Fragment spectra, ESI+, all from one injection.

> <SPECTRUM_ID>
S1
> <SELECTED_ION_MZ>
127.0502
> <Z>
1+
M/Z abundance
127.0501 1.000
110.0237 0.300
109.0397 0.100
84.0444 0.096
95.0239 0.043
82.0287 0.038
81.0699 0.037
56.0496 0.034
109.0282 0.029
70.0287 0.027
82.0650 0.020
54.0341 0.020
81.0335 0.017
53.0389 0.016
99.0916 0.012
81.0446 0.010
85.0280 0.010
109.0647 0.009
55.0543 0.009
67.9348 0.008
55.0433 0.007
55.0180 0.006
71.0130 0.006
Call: Formula C5H6N2O2, ion [M+H]+. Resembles Thymine (c1(=O)[nH]cc(C)c(=O)[nH]1) but not peak for peak; possibly an isomer. Class: Diazines. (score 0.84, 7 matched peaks). RT = 1.4 min.
Annotated peaks: m/z 127.0501 C5H7N2O2+ (precursor); m/z 110.0237 C5H4NO2+ loss of NH3; m/z 109.0397 C5H5N2O+ loss of H2O; m/z 84.0444 C4H6NO+ loss of HNCO; m/z 82.0287 C4H4NO+ loss of CH3NO; m/z 81.0446 C4H5N2+ loss of CH2O2; m/z 56.0496 C3H6N+ loss of C2HNO2; m/z 54.0341 C3H4N+ loss of C2H3NO2

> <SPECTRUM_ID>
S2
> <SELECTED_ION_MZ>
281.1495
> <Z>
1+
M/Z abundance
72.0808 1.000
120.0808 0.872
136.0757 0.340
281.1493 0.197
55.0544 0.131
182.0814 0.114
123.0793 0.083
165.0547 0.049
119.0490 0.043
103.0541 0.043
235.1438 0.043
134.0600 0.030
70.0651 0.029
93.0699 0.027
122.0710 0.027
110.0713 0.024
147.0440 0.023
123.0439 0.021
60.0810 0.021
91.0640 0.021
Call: Ion C14H21N2O4+, likely [M+H]+ of C14H20N2O4; structure open. Class: Carboxylic acids and derivatives. RT = 1.4 min.
Annotated peaks: m/z 281.1493 C14H21N2O4+ (precursor); m/z 235.1438 C13H19N2O2+ loss of CH2O2; m/z 182.0814 C9H12NO3+ loss of C5H9NO; m/z 165.0547 C9H9O3+; m/z 136.0757 C8H10NO+; m/z 120.0808 C8H10N+; m/z 119.0490 C8H7O+; m/z 103.0541 C8H7+; m/z 72.0808 C4H10N+; m/z 55.0544 C4H7+
Chance of each structure for C14H20N2O4 [M+H]+: Val-Tyr, CC(C)C(N)C(=O)NC(Cc1ccc(O)cc1)C(=O)O (17%); Tyrosyl-Valine, CC(C)C(NC(=O)C(N)Cc1ccc(O)cc1)C(=O)O (4%); other (79%)

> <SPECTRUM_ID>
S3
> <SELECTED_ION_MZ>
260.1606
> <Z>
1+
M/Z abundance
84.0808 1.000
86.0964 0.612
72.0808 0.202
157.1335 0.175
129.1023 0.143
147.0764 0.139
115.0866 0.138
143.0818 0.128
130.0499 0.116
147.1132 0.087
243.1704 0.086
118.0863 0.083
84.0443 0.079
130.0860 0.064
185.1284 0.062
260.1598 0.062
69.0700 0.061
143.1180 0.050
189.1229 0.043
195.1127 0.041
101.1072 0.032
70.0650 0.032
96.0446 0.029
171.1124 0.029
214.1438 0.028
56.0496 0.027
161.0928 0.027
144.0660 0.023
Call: Ion C11H22N3O4+, likely [M+H]+ of C11H21N3O4; structure open. RT = 1.3 min.
Annotated peaks: m/z 260.1598 C11H22N3O4+ (precursor); m/z 195.1127 C10H15N2O2+ loss of CH7NO2; m/z 189.1229 C8H17N2O3+ loss of C3H5NO; m/z 185.1284 C9H17N2O2+ loss of C2H5NO2; m/z 157.1335 C8H17N2O+; m/z 147.1132 C6H15N2O2+; m/z 147.0764 C5H11N2O3+; m/z 143.1180 C7H15N2O+; m/z 143.0818 C6H11N2O2+; m/z 130.0860 C6H12NO2+; m/z 130.0499 C5H8NO3+; m/z 129.1023 C6H13N2O+; m/z 118.0863 C5H12NO2+; m/z 115.0866 C5H11N2O+; m/z 86.0964 C5H12N+; m/z 84.0808 C5H10N+; m/z 84.0443 C4H6NO+; m/z 72.0808 C4H10N+; m/z 69.0700 C5H9+

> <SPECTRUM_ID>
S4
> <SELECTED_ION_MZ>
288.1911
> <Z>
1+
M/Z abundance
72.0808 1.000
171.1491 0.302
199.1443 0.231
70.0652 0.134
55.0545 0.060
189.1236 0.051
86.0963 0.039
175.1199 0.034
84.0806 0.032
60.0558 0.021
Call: Ion C13H26N3O4+, likely [M+H]+ of C13H25N3O4; structure open. Class: Polypeptides. RT = 1.4 min.
Annotated peaks: m/z 199.1443 C10H19N2O2+ loss of C3H7NO2; m/z 189.1236 C8H17N2O3+ loss of C5H9NO; m/z 171.1491 C9H19N2O+; m/z 72.0808 C4H10N+; m/z 70.0652 C4H8N+; m/z 55.0545 C4H7+
Chance of each structure for C13H25N3O4 [M+H]+: Val-Val-Ala, CC(NC(=O)C(NC(=O)C(N)C(C)C)C(C)C)C(=O)O (27%); Val-Ala-Val, CC(NC(=O)C(N)C(C)C)C(=O)NC(C(=O)O)C(C)C (7%); other (66%)

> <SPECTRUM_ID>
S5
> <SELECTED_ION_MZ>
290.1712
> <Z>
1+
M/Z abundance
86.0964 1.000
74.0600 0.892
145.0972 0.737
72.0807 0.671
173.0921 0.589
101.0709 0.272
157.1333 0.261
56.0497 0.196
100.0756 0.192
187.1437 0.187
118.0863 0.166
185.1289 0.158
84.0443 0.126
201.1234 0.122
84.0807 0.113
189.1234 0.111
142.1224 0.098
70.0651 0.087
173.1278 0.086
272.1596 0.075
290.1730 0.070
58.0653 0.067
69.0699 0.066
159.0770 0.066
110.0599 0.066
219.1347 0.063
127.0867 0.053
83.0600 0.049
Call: Ion C12H24N3O5+, likely [M+H]+ of C12H23N3O5; structure open. Class: Carboxylic acids and derivatives. RT = 1.3 min.
Annotated peaks: m/z 290.1730 C12H24N3O5+ (precursor); m/z 272.1596 C12H22N3O4+ loss of H2O; m/z 219.1347 C9H19N2O4+ loss of C3H5NO; m/z 201.1234 C9H17N2O3+ loss of C3H7NO2; m/z 189.1234 C8H17N2O3+; m/z 187.1437 C9H19N2O2+; m/z 185.1289 C9H17N2O2+; m/z 173.1278 C8H17N2O2+; m/z 173.0921 C7H13N2O3+; m/z 159.0770 C6H11N2O3+; m/z 157.1333 C8H17N2O+; m/z 145.0972 C6H13N2O2+; m/z 142.1224 C8H16NO+; m/z 127.0867 C6H11N2O+; m/z 118.0863 C5H12NO2+; m/z 110.0599 C6H8NO+; m/z 101.0709 C4H9N2O+; m/z 100.0756 C5H10NO+; m/z 86.0964 C5H12N+; m/z 84.0807 C5H10N+; m/z 84.0443 C4H6NO+; m/z 83.0600 C4H7N2+; m/z 74.0600 C3H8NO+; m/z 72.0807 C4H10N+; m/z 70.0651 C4H8N+; m/z 69.0699 C5H9+; m/z 58.0653 C3H8N+; m/z 56.0497 C3H6N+
Chance of each structure for C12H23N3O5 [M+H]+: Thr-Ala-Val, CC(NC(=O)C(N)C(C)O)C(=O)NC(C(=O)O)C(C)C (30%); Val-Ala-Thr, CC(NC(=O)C(N)C(C)C)C(=O)NC(C(=O)O)C(C)O (8%); other (62%)

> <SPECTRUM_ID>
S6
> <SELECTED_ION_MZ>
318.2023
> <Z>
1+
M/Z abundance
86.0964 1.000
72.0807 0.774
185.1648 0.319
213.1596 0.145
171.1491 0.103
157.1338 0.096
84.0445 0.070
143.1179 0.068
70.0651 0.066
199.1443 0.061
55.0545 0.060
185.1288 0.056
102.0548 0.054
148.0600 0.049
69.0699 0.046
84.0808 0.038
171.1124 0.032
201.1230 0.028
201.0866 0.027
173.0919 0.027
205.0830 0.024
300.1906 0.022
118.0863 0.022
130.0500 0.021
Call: Ion C14H28N3O5+, likely [M+H]+ of C14H27N3O5; structure open. Class: Polypeptides. RT = 1.4 min.
Annotated peaks: m/z 213.1596 C11H21N2O2+; m/z 199.1443 C10H19N2O2+; m/z 185.1648 C10H21N2O+; m/z 185.1288 C9H17N2O2+; m/z 171.1491 C9H19N2O+; m/z 157.1338 C8H17N2O+; m/z 148.0600 C5H10NO4+; m/z 143.1179 C7H15N2O+; m/z 102.0548 C4H8NO2+; m/z 86.0964 C5H12N+; m/z 84.0445 C4H6NO+; m/z 72.0807 C4H10N+; m/z 70.0651 C4H8N+; m/z 69.0699 C5H9+; m/z 55.0545 C4H7+
Chance of each structure for C14H27N3O5 [M+H]+: Val-Ile-Ser, CCC(C)C(NC(=O)C(N)C(C)C)C(=O)NC(CO)C(=O)O (13%); Val-Leu-Ser, CC(C)CC(NC(=O)C(N)C(C)C)C(=O)NC(CO)C(=O)O (6%); Ile-Val-Ser, CCC(C)C(N)C(=O)NC(C(=O)NC(CO)C(=O)O)C(C)C (6%); Leu-Val-Ser, CC(C)CC(N)C(=O)NC(C(=O)NC(CO)C(=O)O)C(C)C (3%); other (72%)

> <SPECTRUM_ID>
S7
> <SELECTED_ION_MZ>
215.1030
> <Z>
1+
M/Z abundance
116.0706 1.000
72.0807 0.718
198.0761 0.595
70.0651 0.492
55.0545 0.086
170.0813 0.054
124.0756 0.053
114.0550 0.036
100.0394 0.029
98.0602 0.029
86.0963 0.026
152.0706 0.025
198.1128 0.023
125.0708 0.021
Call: Ion C9H15N2O4+, likely [M+H]+ of C9H14N2O4; structure open. Class: Carboxylic acids and derivatives. RT = 1.4 min.
Annotated peaks: m/z 198.0761 C9H12NO4+ loss of NH3; m/z 170.0813 C8H12NO3+ loss of CH3NO; m/z 124.0756 C7H10NO+ loss of C2H5NO3; m/z 116.0706 C5H10NO2+ loss of C4H5NO2; m/z 72.0807 C4H10N+; m/z 70.0651 C4H8N+; m/z 55.0545 C4H7+
Chance of each structure for C9H14N2O4 [M+H]+: NC(=O)CCC(=O)N1CCCC1C(=O)O (in silico) (18%); other (82%)

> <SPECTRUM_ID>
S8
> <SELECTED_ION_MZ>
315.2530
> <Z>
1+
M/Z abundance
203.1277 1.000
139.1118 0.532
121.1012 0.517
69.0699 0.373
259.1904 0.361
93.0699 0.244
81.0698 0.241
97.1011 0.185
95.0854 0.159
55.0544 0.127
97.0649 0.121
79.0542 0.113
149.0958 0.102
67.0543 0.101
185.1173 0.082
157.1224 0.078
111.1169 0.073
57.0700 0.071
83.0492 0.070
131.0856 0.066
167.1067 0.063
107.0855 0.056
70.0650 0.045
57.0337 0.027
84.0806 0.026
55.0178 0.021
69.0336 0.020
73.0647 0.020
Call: Dibutyl sebacate, C18H34O4, [M+H]+, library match (level 2). SMILES CCCCOC(=O)CCCCCCCCC(=O)OCCCC Regioisomers cannot be ruled out by MS2. (Lipids and lipid-like molecules / Fatty Acyls). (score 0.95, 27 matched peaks). RT = 1.4 min.
Annotated peaks: m/z 259.1904 C14H27O4+ from *OC(=O)CCCCCCCCC(=O)OCCCC; m/z 203.1277 C10H19O4+; m/z 185.1173 C10H17O3+; m/z 167.1067 C10H15O2+; m/z 157.1224 C9H17O2+ from *CCCCC(=O)OCCCC; m/z 149.0958 C10H13O+; m/z 139.1118 C9H15O+; m/z 131.0856 C10H11+; m/z 121.1012 C9H13+; m/z 111.1169 C8H15+; m/z 107.0855 C8H11+; m/z 97.1011 C7H13+; m/z 97.0649 C6H9O+; m/z 95.0854 C7H11+; m/z 93.0699 C7H9+; m/z 83.0492 C5H7O+; m/z 81.0698 C6H9+; m/z 79.0542 C6H7+; m/z 73.0647 C4H9O+ from *OCCCC; m/z 69.0699 C5H9+; m/z 69.0336 C4H5O+; m/z 67.0543 C5H7+; m/z 57.0700 C4H9+ from *CCCC; m/z 57.0337 C3H5O+; m/z 55.0544 C4H7+; m/z 55.0178 C3H3O+

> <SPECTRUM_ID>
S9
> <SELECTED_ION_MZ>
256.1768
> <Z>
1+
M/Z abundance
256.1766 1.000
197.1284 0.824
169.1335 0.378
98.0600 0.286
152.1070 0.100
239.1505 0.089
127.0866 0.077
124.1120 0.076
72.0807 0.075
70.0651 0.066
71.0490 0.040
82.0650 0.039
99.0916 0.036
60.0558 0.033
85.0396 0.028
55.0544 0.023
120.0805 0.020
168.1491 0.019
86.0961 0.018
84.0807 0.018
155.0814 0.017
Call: Ion C11H22N5O2+, likely [M+H]+ of C11H21N5O2; structure open. Class: Carboxylic acids and derivatives. RT = 1.3 min.
Annotated peaks: m/z 256.1766 C11H22N5O2+ (precursor); m/z 239.1505 C11H19N4O2+ loss of NH3; m/z 197.1284 C10H17N2O2+ loss of CH5N3; m/z 169.1335 C9H17N2O+ loss of C2H5N3O; m/z 152.1070 C9H14NO+; m/z 127.0866 C6H11N2O+; m/z 124.1120 C8H14N+; m/z 99.0916 C5H11N2+; m/z 98.0600 C5H8NO+; m/z 82.0650 C5H8N+; m/z 72.0807 C4H10N+; m/z 71.0490 C4H7O+; m/z 70.0651 C4H8N+
Chance of each structure for C11H21N5O2 [M+H]+: CC(C)C1NC(=O)C(CCCNC(=N)N)NC1=O (in silico) (20%); other (80%)

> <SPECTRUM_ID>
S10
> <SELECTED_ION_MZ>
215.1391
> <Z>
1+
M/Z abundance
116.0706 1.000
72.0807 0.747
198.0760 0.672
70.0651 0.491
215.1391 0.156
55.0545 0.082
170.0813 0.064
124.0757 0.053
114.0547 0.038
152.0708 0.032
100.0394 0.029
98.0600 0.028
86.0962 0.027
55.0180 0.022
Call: Ion C10H19N2O3+, likely [M+H]+ of C10H18N2O3; structure open. Class: Carboxylic acids and derivatives. RT = 1.4 min.
Annotated peaks: m/z 215.1391 C10H19N2O3+ (precursor); m/z 170.0813 C8H12NO3+ loss of C2H7N; m/z 124.0757 C7H10NO+ loss of C3H9NO2; m/z 116.0706 C5H10NO2+ loss of C5H9NO; m/z 72.0807 C4H10N+; m/z 70.0651 C4H8N+; m/z 55.0545 C4H7+
Chance of each structure for C10H18N2O3 [M+H]+: Valylproline, CC(C)C(N)C(=O)N1CCCC1C(=O)O (26%); other (74%)

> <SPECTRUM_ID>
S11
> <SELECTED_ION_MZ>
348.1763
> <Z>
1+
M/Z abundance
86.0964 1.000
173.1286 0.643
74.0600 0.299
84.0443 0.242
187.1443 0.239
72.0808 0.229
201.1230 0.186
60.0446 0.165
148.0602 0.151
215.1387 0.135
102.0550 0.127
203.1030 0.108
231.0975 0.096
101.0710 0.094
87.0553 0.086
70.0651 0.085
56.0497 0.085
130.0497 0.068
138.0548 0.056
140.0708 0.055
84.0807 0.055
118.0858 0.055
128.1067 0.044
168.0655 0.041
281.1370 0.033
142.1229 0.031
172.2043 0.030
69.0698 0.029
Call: Ion C14H26N3O7+, likely [M+H]+ of C14H25N3O7; structure open. Class: Polypeptides. RT = 1.4 min.
Annotated peaks: m/z 231.0975 C9H15N2O5+; m/z 215.1387 C10H19N2O3+; m/z 203.1030 C8H15N2O4+; m/z 201.1230 C9H17N2O3+; m/z 187.1443 C9H19N2O2+; m/z 173.1286 C8H17N2O2+; m/z 168.0655 C8H10NO3+; m/z 148.0602 C5H10NO4+; m/z 140.0708 C7H10NO2+; m/z 138.0548 C7H8NO2+; m/z 130.0497 C5H8NO3+; m/z 128.1067 C7H14NO+; m/z 118.0858 C5H12NO2+; m/z 102.0550 C4H8NO2+; m/z 101.0710 C4H9N2O+; m/z 87.0553 C3H7N2O+; m/z 86.0964 C5H12N+; m/z 84.0807 C5H10N+; m/z 84.0443 C4H6NO+; m/z 74.0600 C3H8NO+; m/z 72.0808 C4H10N+; m/z 70.0651 C4H8N+; m/z 60.0446 C2H6NO+; m/z 56.0497 C3H6N+

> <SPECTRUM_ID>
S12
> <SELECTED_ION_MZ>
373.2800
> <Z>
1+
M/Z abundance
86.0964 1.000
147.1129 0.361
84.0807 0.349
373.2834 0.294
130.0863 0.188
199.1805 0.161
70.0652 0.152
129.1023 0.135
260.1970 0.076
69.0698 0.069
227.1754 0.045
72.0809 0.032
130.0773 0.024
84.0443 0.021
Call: C18H36N4O4, seen as [M+H]+. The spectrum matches isoleucylisoleucyllysine, CCC(C)C(N)C(=O)NC(C(=O)NC(CCCCN)C(=O)O)C(C)CC (MSI level 2). A positional isomer or stereoisomer could give the same spectrum. Class: Organic Polymers / Polypeptides. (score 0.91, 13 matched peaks). RT = 1.4 min.
Annotated peaks: m/z 373.2834 C18H37N4O4+ (precursor); m/z 260.1970 C12H26N3O3+; m/z 227.1754 C12H23N2O2+; m/z 199.1805 C11H23N2O+; m/z 147.1129 C6H15N2O2+; m/z 130.0863 C6H12NO2+; m/z 129.1023 C6H13N2O+; m/z 86.0964 C5H12N+; m/z 84.0807 C5H10N+; m/z 84.0443 C4H6NO+; m/z 72.0809 C4H10N+; m/z 70.0652 C4H8N+

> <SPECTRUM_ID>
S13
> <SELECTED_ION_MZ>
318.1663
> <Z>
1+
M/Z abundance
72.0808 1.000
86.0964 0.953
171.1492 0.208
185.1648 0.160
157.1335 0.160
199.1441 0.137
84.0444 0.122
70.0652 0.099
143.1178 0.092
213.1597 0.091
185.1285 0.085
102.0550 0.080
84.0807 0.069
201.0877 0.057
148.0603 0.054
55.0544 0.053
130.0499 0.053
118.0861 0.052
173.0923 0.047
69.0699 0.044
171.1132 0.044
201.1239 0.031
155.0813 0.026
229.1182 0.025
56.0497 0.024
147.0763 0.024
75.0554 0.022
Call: Ion C13H24N3O6+, likely [M+H]+ of C13H23N3O6; structure open. RT = 1.4 min.
Annotated peaks: m/z 213.1597 C11H21N2O2+; m/z 201.0877 C8H13N2O4+; m/z 199.1441 C10H19N2O2+; m/z 185.1648 C10H21N2O+; m/z 185.1285 C9H17N2O2+; m/z 173.0923 C7H13N2O3+; m/z 171.1492 C9H19N2O+; m/z 171.1132 C8H15N2O2+; m/z 157.1335 C8H17N2O+; m/z 148.0603 C5H10NO4+; m/z 143.1178 C7H15N2O+; m/z 130.0499 C5H8NO3+; m/z 118.0861 C5H12NO2+; m/z 102.0550 C4H8NO2+; m/z 86.0964 C5H12N+; m/z 84.0807 C5H10N+; m/z 84.0444 C4H6NO+; m/z 72.0808 C4H10N+; m/z 70.0652 C4H8N+; m/z 69.0699 C5H9+; m/z 55.0544 C4H7+
Chance of each structure for C13H23N3O6 [M+H]+: Ala-Val-Glu, CC(N)C(=O)NC(C(=O)NC(CCC(=O)O)C(=O)O)C(C)C (9%); Val-Ala-Glu, CC(NC(=O)C(N)C(C)C)C(=O)NC(CCC(=O)O)C(=O)O (7%); Gly-Ile-Glu, CCC(C)C(NC(=O)CN)C(=O)NC(CCC(=O)O)C(=O)O (3%); other (81%)

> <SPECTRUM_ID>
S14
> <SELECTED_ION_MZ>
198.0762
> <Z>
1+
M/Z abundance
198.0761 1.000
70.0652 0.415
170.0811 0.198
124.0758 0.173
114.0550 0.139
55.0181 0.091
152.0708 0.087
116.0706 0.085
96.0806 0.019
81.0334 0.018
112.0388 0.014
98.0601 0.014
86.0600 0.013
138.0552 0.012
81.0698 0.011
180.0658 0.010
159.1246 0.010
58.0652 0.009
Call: The ion is C9H12NO4+. Class: Carboxylic acids and derivatives. RT = 1.4 min.
Annotated peaks: m/z 198.0761 C9H12NO4+ (precursor); m/z 170.0811 C8H12NO3+ loss of CO; m/z 152.0708 C8H10NO2+ loss of CH2O2; m/z 124.0758 C7H10NO+ loss of C2H2O3; m/z 116.0706 C5H10NO2+ loss of C4H2O2; m/z 114.0550 C5H8NO2+ loss of C4H4O2; m/z 96.0806 C6H10N+; m/z 81.0334 C5H5O+; m/z 70.0652 C4H8N+; m/z 55.0181 C3H3O+

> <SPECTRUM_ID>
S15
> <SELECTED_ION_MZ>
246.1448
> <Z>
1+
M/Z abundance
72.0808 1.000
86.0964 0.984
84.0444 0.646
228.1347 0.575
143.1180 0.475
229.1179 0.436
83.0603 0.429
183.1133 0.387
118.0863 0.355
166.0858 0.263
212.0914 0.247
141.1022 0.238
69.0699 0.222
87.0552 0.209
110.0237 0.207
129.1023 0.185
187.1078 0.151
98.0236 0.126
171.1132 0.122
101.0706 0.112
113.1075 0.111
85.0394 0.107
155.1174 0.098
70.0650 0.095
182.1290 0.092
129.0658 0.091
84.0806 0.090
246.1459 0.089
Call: Ion C10H20N3O4+, likely [M+H]+ of C10H19N3O4; structure open. Class: Carboxylic acids and derivatives. RT = 1.4 min.
Annotated peaks: m/z 246.1459 C10H20N3O4+ (precursor); m/z 229.1179 C10H17N2O4+ loss of NH3; m/z 228.1347 C10H18N3O3+ loss of H2O; m/z 187.1078 C8H15N2O3+ loss of C2H5NO; m/z 183.1133 C9H15N2O2+ loss of CH5NO2; m/z 182.1290 C9H16N3O+ loss of CH2O2 + H2O; m/z 171.1132 C8H15N2O2+ loss of C2H5NO2; m/z 166.0858 C9H12NO2+ loss of CH8N2O2; m/z 155.1174 C8H15N2O+ loss of C2H5NO3; m/z 143.1180 C7H15N2O+; m/z 141.1022 C7H13N2O+; m/z 129.1023 C6H13N2O+; m/z 129.0658 C5H9N2O2+; m/z 118.0863 C5H12NO2+; m/z 113.1075 C6H13N2+; m/z 110.0237 C5H4NO2+; m/z 101.0706 C4H9N2O+; m/z 98.0236 C4H4NO2+; m/z 87.0552 C3H7N2O+; m/z 86.0964 C5H12N+; m/z 85.0394 C3H5N2O+; m/z 84.0806 C5H10N+; m/z 84.0444 C4H6NO+; m/z 83.0603 C4H7N2+; m/z 72.0808 C4H10N+; m/z 70.0650 C4H8N+; m/z 69.0699 C5H9+

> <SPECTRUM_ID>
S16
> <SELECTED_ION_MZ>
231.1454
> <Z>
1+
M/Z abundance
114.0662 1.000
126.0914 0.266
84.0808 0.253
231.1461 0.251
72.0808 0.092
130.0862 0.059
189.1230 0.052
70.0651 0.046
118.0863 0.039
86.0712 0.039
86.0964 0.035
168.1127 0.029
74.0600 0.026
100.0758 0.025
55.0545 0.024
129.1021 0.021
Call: Ion C9H19N4O3+, likely [M+H]+ of C9H18N4O3; structure open. Class: Carboxylic acids and derivatives. RT = 1.4 min.
Annotated peaks: m/z 231.1461 C9H19N4O3+ (precursor); m/z 189.1230 C8H17N2O3+ loss of CH2N2; m/z 130.0862 C6H12NO2+; m/z 126.0914 C7H12NO+; m/z 114.0662 C4H8N3O+; m/z 84.0808 C5H10N+; m/z 72.0808 C4H10N+; m/z 70.0651 C4H8N+
Chance of each structure for C9H18N4O3 [M+H]+: CC(C)C(NC(=O)CN(C)C(=N)N)C(=O)O (30%); CC(NC(=N)N)C(=O)NC(C(=O)O)C(C)C (in silico) (7%); other (63%)

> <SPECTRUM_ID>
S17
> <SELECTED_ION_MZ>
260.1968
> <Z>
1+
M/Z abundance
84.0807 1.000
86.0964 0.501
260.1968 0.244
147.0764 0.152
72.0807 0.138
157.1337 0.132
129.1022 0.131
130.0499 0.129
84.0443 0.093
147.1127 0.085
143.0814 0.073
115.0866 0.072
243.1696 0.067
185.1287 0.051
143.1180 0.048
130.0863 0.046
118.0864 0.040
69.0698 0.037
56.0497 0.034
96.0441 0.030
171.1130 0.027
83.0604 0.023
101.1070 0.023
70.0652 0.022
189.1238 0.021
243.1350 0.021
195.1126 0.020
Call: C12H25N3O3, [M+H]+: Lysyl-Isoleucine or an isomer (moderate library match). CCC(C)C(NC(=O)C(N)CCCCN)C(=O)O. Belongs to Organic acids and derivatives > Carboxylic acids and derivatives. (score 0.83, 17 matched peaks). RT = 1.4 min.
Annotated peaks: m/z 260.1968 C12H26N3O3+ (precursor); m/z 243.1696 C12H23N2O3+ loss of NH3; m/z 171.1130 C8H15N2O2+ loss of C4H11NO; m/z 147.1127 C6H15N2O2+; m/z 147.0764 C5H11N2O3+; m/z 143.1180 C7H15N2O+; m/z 130.0863 C6H12NO2+; m/z 130.0499 C5H8NO3+; m/z 129.1022 C6H13N2O+; m/z 101.1070 C5H13N2+; m/z 86.0964 C5H12N+; m/z 84.0807 C5H10N+; m/z 84.0443 C4H6NO+; m/z 72.0807 C4H10N+; m/z 70.0652 C4H8N+; m/z 69.0698 C5H9+; m/z 56.0497 C3H6N+

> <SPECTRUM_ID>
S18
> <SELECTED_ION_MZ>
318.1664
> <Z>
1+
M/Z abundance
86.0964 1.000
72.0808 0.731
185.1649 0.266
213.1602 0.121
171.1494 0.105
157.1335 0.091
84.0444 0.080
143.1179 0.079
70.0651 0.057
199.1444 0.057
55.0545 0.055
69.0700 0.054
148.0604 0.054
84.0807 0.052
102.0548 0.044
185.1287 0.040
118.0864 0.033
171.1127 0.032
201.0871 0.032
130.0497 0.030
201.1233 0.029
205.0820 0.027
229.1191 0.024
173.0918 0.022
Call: Ion C13H24N3O6+, likely [M+H]+ of C13H23N3O6; structure open. RT = 1.4 min.
Annotated peaks: m/z 213.1602 C11H21N2O2+; m/z 199.1444 C10H19N2O2+; m/z 185.1649 C10H21N2O+; m/z 185.1287 C9H17N2O2+; m/z 171.1494 C9H19N2O+; m/z 157.1335 C8H17N2O+; m/z 148.0604 C5H10NO4+; m/z 143.1179 C7H15N2O+; m/z 102.0548 C4H8NO2+; m/z 86.0964 C5H12N+; m/z 84.0807 C5H10N+; m/z 84.0444 C4H6NO+; m/z 72.0808 C4H10N+; m/z 70.0651 C4H8N+; m/z 69.0700 C5H9+; m/z 55.0545 C4H7+
Chance of each structure for C13H23N3O6 [M+H]+: Ala-Val-Glu, CC(N)C(=O)NC(C(=O)NC(CCC(=O)O)C(=O)O)C(C)C (9%); Val-Ala-Glu, CC(NC(=O)C(N)C(C)C)C(=O)NC(CCC(=O)O)C(=O)O (7%); Gly-Ile-Glu, CCC(C)C(NC(=O)CN)C(=O)NC(CCC(=O)O)C(=O)O (3%); other (81%)

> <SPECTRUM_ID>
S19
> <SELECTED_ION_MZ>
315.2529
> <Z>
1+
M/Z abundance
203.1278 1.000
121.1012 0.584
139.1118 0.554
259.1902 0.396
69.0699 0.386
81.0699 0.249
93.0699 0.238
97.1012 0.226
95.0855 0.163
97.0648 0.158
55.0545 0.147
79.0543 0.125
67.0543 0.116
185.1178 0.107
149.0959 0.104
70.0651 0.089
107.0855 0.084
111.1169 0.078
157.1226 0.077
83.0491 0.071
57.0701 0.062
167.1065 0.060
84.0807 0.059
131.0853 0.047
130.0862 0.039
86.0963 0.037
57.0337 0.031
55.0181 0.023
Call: [M+H]+ of Dibutyl sebacate (C18H34O4); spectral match. CCCCOC(=O)CCCCCCCCC(=O)OCCCC. Class: Lipids and lipid-like molecules > Fatty Acyls. RT = 1.4 min.
Annotated peaks: m/z 259.1902 C14H27O4+ from *OC(=O)CCCCCCCCC(=O)OCCCC; m/z 203.1278 C10H19O4+; m/z 185.1178 C10H17O3+; m/z 167.1065 C10H15O2+; m/z 157.1226 C9H17O2+ from *CCCCC(=O)OCCCC; m/z 149.0959 C10H13O+; m/z 139.1118 C9H15O+; m/z 131.0853 C10H11+; m/z 121.1012 C9H13+; m/z 111.1169 C8H15+; m/z 107.0855 C8H11+; m/z 97.1012 C7H13+; m/z 97.0648 C6H9O+; m/z 95.0855 C7H11+; m/z 93.0699 C7H9+; m/z 83.0491 C5H7O+; m/z 81.0699 C6H9+; m/z 79.0543 C6H7+; m/z 69.0699 C5H9+; m/z 67.0543 C5H7+; m/z 57.0701 C4H9+ from *CCCC; m/z 57.0337 C3H5O+; m/z 55.0545 C4H7+; m/z 55.0181 C3H3O+

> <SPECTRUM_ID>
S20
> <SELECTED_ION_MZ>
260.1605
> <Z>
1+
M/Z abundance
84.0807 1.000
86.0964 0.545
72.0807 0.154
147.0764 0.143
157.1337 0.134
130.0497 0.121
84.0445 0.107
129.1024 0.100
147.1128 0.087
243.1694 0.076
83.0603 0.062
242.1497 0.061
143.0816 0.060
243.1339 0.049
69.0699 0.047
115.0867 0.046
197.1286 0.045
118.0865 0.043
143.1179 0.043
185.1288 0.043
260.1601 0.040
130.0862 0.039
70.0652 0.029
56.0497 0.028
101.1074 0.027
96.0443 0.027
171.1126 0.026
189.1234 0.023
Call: Ion C11H22N3O4+, likely [M+H]+ of C11H21N3O4; structure open. RT = 1.4 min.
Annotated peaks: m/z 260.1601 C11H22N3O4+ (precursor); m/z 243.1339 C11H19N2O4+ loss of NH3; m/z 242.1497 C11H20N3O3+ loss of H2O; m/z 197.1286 C10H17N2O2+ loss of CH5NO2; m/z 185.1288 C9H17N2O2+ loss of C2H5NO2; m/z 157.1337 C8H17N2O+; m/z 147.1128 C6H15N2O2+; m/z 147.0764 C5H11N2O3+; m/z 143.1179 C7H15N2O+; m/z 143.0816 C6H11N2O2+; m/z 130.0497 C5H8NO3+; m/z 129.1024 C6H13N2O+; m/z 118.0865 C5H12NO2+; m/z 115.0867 C5H11N2O+; m/z 86.0964 C5H12N+; m/z 84.0807 C5H10N+; m/z 84.0445 C4H6NO+; m/z 83.0603 C4H7N2+; m/z 72.0807 C4H10N+; m/z 69.0699 C5H9+

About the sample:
Species: Mus musculus
Mass spectrometer: Q Exactive
Study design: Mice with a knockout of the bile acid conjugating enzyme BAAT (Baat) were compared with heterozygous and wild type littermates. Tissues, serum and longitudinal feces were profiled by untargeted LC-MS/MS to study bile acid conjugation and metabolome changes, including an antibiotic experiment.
Genotype: Baat knockout
Material: feces
Extract: 70% methanol
Project: BAAT knockout mouse metabolome
Repository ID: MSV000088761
